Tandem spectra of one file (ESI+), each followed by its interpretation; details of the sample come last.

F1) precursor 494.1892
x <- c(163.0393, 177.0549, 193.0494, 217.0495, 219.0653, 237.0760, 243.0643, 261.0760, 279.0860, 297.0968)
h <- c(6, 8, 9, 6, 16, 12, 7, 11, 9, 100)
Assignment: C20H32NO13+; most likely C20H28O13 as [M+NH4]+. No structure assigned. Elutes at 117 s.
Fragment ions: 163.0393: C9H7O3+; 177.0549: C10H9O3+; 193.0494: C10H9O4+; 217.0495: C12H9O4+; 219.0653: C12H11O4+; 237.0760: C12H13O5+; 243.0643: C14H11O4+; 261.0760: C14H13O5+; 297.0968: C14H17O7+

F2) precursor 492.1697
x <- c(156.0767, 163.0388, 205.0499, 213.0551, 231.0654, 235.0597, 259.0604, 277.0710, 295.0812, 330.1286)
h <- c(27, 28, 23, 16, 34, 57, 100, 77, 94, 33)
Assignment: C20H30NO13+; most likely C20H26O13 as [M+NH4]+. No structure assigned. Elutes at 117 s.
Fragment ions: 163.0388: C9H7O3+; 205.0499: C11H9O4+; 213.0551: C13H9O3+; 231.0654: C13H11O4+; 235.0597: C12H11O5+; 259.0604: C14H11O5+; 295.0812: C14H15O7+

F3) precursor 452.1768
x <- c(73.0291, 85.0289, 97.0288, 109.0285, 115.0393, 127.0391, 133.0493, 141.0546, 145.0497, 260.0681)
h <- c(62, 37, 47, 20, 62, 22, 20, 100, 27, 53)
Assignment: C18H30NO12+; most likely C18H26O12 as [M+NH4]+. No structure assigned. Class: Organooxygen compounds. Elutes at 145 s.
Ranked candidates for C18H26O12 [M+NH4]+: 0.30 COc1cc(OC2OC(COC3OCC(O)C(O)C3O)C(O)C(O)C2O)ccc1O; 0.11 Capparoside a, COc1cc(O)ccc1OC1OC(COC2OCC(O)C(O)C2O)C(O)C(O)C1O; 0.59 something else
Fragment ions: 73.0291: C3H5O2+; 85.0289: C4H5O2+; 97.0288: C5H5O2+; 109.0285: C6H5O2+; 115.0393: C5H7O3+; 127.0391: C6H7O3+; 133.0493: C5H9O4+; 141.0546: C7H9O3+; 145.0497: C6H9O4+

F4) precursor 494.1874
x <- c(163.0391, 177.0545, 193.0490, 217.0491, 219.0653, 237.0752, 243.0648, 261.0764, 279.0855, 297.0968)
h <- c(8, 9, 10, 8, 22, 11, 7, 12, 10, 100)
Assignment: C20H32NO13+; most likely C20H28O13 as [M+NH4]+. No structure assigned. Elutes at 146 s.
Fragment ions: 163.0391: C9H7O3+; 177.0545: C10H9O3+; 193.0490: C10H9O4+; 217.0491: C12H9O4+; 219.0653: C12H11O4+; 237.0752: C12H13O5+; 243.0648: C14H11O4+; 261.0764: C14H13O5+; 297.0968: C14H17O7+

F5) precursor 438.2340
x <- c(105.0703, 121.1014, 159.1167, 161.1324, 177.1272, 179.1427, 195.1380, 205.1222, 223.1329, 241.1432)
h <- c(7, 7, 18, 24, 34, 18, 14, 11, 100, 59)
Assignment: C19H36NO10+; most likely C19H32O10 as [M+NH4]+. No structure assigned. Elutes at 181 s.
Fragment ions: 105.0703: C8H9+; 121.1014: C9H13+; 159.1167: C12H15+; 161.1324: C12H17+; 177.1272: C12H17O+; 179.1427: C12H19O+; 195.1380: C12H19O2+; 205.1222: C13H17O2+; 223.1329: C13H19O3+; 241.1432: C13H21O4+

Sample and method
Organism: Trachycarpus fortunei
Instrument: Orbitrap Fusion
Material: leaf
Setting: botanical garden, adult live plants
Title: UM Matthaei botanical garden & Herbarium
